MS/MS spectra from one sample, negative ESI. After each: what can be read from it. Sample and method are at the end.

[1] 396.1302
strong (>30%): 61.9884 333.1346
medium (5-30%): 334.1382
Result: Formula only (level 4): ion C18H22NO9-; adduct uncertain. RT 6.8 min. Energy setting: 30.

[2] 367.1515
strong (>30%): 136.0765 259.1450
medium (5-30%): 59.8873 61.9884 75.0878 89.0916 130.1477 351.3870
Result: Ion formula C17H23N2O7-; adduct and structure open. This ion alone may not settle the call. RT 6.9 min. Energy setting: 30.
Peak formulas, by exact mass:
- 136.0765: C8H10NO-
- 259.1450: C15H19N2O2-

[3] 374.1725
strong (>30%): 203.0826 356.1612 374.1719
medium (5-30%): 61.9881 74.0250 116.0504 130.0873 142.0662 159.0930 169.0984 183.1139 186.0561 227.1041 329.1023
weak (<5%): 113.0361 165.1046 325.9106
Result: Likely formula C19H25N3O5 ([M-H]-, ion C19H24N3O5-). RT 6.9 min. Energy setting: 30.
Peak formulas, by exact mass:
- 74.0250: C2H4NO2-
- 113.0361: C4H5N2O2-
- 116.0504: C8H6N-
- 130.0873: C6H12NO2-
- 142.0662: C10H8N-
- 159.0930: C10H11N2-
- 169.0984: C8H13N2O2-
- 183.1139: C9H15N2O2-
- 186.0561: C11H8NO2-
- 203.0826: C11H11N2O2-
- 227.1041: C10H15N2O4-
- 356.1612: C19H22N3O4-
- 374.1719: precursor

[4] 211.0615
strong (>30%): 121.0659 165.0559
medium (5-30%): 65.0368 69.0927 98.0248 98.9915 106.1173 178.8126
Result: Ion formula C10H11O5-; adduct and structure open. RT 6.9 min. Energy setting: 30.
Peak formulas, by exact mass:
- 121.0659: C8H9O-
- 165.0559: C9H9O3-

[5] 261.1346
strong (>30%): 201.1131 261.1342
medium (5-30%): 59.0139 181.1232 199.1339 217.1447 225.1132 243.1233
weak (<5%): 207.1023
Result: Ion formula C12H21O6-; adduct and structure open. RT 7.0 min. Energy setting: 30.
Peak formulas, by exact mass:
- 59.0139: C2H3O2-
- 181.1232: C11H17O2-
- 199.1339: C11H19O3-
- 201.1131: C10H17O4-
- 207.1023: C12H15O3-
- 217.1447: C11H21O4-
- 225.1132: C12H17O4-
- 243.1233: C12H19O5-
- 261.1342: precursor

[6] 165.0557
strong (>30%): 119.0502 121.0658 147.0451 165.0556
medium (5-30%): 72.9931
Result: Ion formula C9H9O3-; adduct and structure open. RT 7.0 min. Energy setting: 30.
Peak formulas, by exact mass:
- 72.9931: C2HO3-
- 119.0502: C8H7O-
- 121.0658: C8H9O-
- 147.0451: C9H7O2-
- 165.0556: precursor

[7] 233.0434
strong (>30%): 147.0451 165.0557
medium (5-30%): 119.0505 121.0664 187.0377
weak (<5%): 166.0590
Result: Ion formula C10H10NaO5-; adduct and structure open. This ion alone may not settle the call. RT 7.0 min. Energy setting: 30.
Peak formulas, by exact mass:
- 119.0505: C8H7O-
- 121.0664: C8H9O-
- 147.0451: C9H7O2-
- 165.0557: C9H9O3-
- 187.0377: C9H8NaO3-

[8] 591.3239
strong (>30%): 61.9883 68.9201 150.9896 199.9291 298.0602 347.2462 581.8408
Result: No confident match or formula. RT 7.0 min. Energy setting: 30.

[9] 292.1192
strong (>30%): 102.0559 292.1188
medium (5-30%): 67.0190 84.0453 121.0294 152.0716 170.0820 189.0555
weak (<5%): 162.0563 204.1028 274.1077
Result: Likely formula C15H19NO5 ([M-H]-, ion C15H18NO5-). RT 7.0 min. Energy setting: 30.
Peak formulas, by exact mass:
- 67.0190: C4H3O-
- 84.0453: C4H6NO-
- 102.0559: C4H8NO2-
- 121.0294: C7H5O2-
- 152.0716: C8H10NO2-
- 162.0563: C9H8NO2-
- 170.0820: C8H12NO3-
- 189.0555: C11H9O3-
- 204.1028: C12H14NO2-
- 274.1077: C15H16NO4-
- 292.1188: precursor

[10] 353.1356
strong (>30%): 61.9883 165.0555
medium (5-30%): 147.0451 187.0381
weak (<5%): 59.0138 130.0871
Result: Tentative composition C16H21N2O7-. RT 7.0 min. Energy setting: 30.
Peak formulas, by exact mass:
- 59.0138: C2H3O2-
- 130.0871: C6H12NO2-
- 147.0451: C9H7O2-
- 165.0555: C9H9O3-

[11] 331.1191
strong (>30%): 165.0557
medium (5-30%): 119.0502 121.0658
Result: Ion formula C18H19O6-; adduct and structure open. RT 7.1 min. Energy setting: 30.
Peak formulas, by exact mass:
- 119.0502: C8H7O-
- 121.0658: C8H9O-
- 165.0557: C9H9O3-

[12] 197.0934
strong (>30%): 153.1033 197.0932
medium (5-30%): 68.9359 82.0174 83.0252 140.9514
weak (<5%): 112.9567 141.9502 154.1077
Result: Likely formula C9H14N2O3 ([M-H]-, ion C9H13N2O3-). RT 7.1 min. Energy setting: 30.
Peak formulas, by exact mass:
- 83.0252: C3H3N2O-
- 153.1033: C8H13N2O-
- 197.0932: precursor

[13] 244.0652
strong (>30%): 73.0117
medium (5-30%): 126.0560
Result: Tentative composition C10H14NO4S-. RT 7.1 min. Energy setting: 30.
Peak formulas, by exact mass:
- 73.0117: C3H5S-
- 126.0560: C6H8NO2-

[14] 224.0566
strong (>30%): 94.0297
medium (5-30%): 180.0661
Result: Likely formula C10H11NO5 ([M-H]-, ion C10H10NO5-). RT 7.1 min. Energy setting: 30.
Ranked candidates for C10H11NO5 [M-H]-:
- 2-(2-formylpyrrol-1-yl)pentanedioic acid, O=Cc1cccn1C(CCC(=O)O)C(=O)O: 0.13
- O=Cc1ccc(C(=O)O)n1CCCC(=O)O (in silico): 0.12
- not listed: 0.75
Peak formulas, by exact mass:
- 94.0297: C5H4NO-
- 180.0661: C9H10NO3-

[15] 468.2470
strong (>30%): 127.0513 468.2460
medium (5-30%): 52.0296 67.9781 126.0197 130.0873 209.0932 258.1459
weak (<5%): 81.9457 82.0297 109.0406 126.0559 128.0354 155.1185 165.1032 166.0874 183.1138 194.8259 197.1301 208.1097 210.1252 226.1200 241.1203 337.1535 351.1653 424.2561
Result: Likely formula C21H35N5O7 ([M-H]-, ion C21H34N5O7-). Class: Polypeptides. RT 7.2 min. Energy setting: 30.
Peak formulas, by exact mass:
- 82.0297: C4H4NO-
- 109.0406: C5H5N2O-
- 126.0197: C5H4NO3-
- 126.0559: C6H8NO2-
- 127.0513: C5H7N2O2-
- 128.0354: C5H6NO3-
- 130.0873: C6H12NO2-
- 155.1185: C8H15N2O-
- 165.1032: C9H13N2O-
- 166.0874: C9H12NO2-
- 183.1138: C9H15N2O2-
- 197.1301: C10H17N2O2-
- 208.1097: C10H14N3O2-
- 209.0932: C10H13N2O3-
- 210.1252: C10H16N3O2-
- 226.1200: C10H16N3O3-
- 258.1459: C11H20N3O4-
- 424.2561: C20H34N5O5-
- 468.2460: precursor

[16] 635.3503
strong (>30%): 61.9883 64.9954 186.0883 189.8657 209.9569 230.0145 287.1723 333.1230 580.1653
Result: No confident match or formula. RT 7.2 min. Energy setting: 30.

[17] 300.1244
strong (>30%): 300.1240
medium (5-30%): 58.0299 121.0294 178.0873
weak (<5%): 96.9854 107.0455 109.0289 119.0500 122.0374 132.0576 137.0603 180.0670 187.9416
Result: Ion formula C17H18NO4-; adduct and structure open. Class: Phenols. RT 7.2 min. Energy setting: 30.
Peak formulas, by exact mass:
- 58.0299: C2H4NO-
- 109.0289: C6H5O2-
- 119.0500: C8H7O-
- 121.0294: C7H5O2-
- 137.0603: C8H9O2-
- 178.0873: C10H12NO2-
- 180.0670: C9H10NO3-
- 300.1240: precursor

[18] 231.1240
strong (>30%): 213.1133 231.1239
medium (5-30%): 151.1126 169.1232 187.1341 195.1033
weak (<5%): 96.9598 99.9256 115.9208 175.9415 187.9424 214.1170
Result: Likely formula C11H20O5 ([M-H]-, ion C11H19O5-). RT 7.3 min. Energy setting: 30.
Ranked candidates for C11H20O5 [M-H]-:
- 2-hydroxyundecanedioic acid, O=C(O)CCCCCCCCC(O)C(=O)O: 0.24
- 3-hydroxyundecanedioic acid, O=C(O)CCCCCCCC(O)CC(=O)O: 0.12
- O=C(O)CCCCCC(O)CCCC(=O)O (in silico): 0.03
- not listed: 0.61
Peak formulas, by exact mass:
- 151.1126: C10H15O-
- 169.1232: C10H17O2-
- 187.1341: C10H19O3-
- 195.1033: C11H15O3-
- 213.1133: C11H17O4-
- 231.1239: precursor

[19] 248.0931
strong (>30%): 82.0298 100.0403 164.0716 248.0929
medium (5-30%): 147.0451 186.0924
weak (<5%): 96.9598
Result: Likely formula C13H15NO4 ([M-H]-, ion C13H14NO4-). Class: Carboxylic acids and derivatives. RT 7.3 min. Energy setting: 30.
Ranked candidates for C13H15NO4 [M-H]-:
- O=C(C=CCO)NC(Cc1ccccc1)C(=O)O (in silico): 0.11
- not listed: 0.89
Peak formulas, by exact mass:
- 82.0298: C4H4NO-
- 100.0403: C4H6NO2-
- 147.0451: C9H7O2-
- 164.0716: C9H10NO2-
- 186.0924: C12H12NO-
- 248.0929: precursor

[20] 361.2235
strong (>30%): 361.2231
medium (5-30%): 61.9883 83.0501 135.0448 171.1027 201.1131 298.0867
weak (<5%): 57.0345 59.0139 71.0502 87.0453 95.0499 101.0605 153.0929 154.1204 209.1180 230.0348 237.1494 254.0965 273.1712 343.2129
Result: Ion formula C18H33O7-; adduct and structure open. RT 7.3 min. Energy setting: 30.
Peak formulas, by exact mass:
- 57.0345: C3H5O-
- 59.0139: C2H3O2-
- 71.0502: C4H7O-
- 83.0501: C5H7O-
- 87.0453: C4H7O2-
- 95.0499: C6H7O-
- 101.0605: C5H9O2-
- 135.0448: C8H7O2-
- 153.0929: C9H13O2-
- 171.1027: C9H15O3-
- 201.1131: C10H17O4-
- 273.1712: C14H25O5-
- 343.2129: C18H31O6-
- 361.2231: precursor

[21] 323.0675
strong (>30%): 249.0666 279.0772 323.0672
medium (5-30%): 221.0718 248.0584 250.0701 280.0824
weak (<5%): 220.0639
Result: Likely formula C17H12N2O5 ([M-H]-, ion C17H11N2O5-). RT 7.4 min. Energy setting: 30.
Ranked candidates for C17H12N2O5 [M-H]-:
- O=C(O)c1cc2c([nH]c3ccc(O)cc32)c(-c2ccc(CO)o2)n1 (in silico): 0.11
- O=C1Nc2ccc(C(=O)O)cc2C1=Cc1[nH]cc2c1CCOC2=O: 0.05
- not listed: 0.84
Peak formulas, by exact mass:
- 221.0718: C14H9N2O-
- 248.0584: C15H8N2O2-•
- 249.0666: C15H9N2O2-
- 279.0772: C16H11N2O3-
- 323.0672: precursor

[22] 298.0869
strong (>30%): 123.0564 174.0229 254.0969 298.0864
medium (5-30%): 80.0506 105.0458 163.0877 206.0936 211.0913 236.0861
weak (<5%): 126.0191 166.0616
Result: Ion formula C12H16N3O4S-; adduct and structure open. Class: Carboxylic acids and derivatives. RT 7.4 min. Energy setting: 30.
Peak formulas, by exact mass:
- 80.0506: C5H6N-
- 105.0458: C6H5N2-
- 123.0564: C6H7N2O-
- 126.0191: C5H4NO3-
- 163.0877: C9H11N2O-
- 166.0616: C7H8N3O2-
- 174.0229: C6H8NO3S-
- 206.0936: C10H12N3O2-
- 211.0913: C10H15N2OS-
- 236.0861: C11H14N3OS-
- 254.0969: C11H16N3O2S-
- 298.0864: precursor

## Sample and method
MS platform: Thermo Scientific Q Exactive Plus
Accession: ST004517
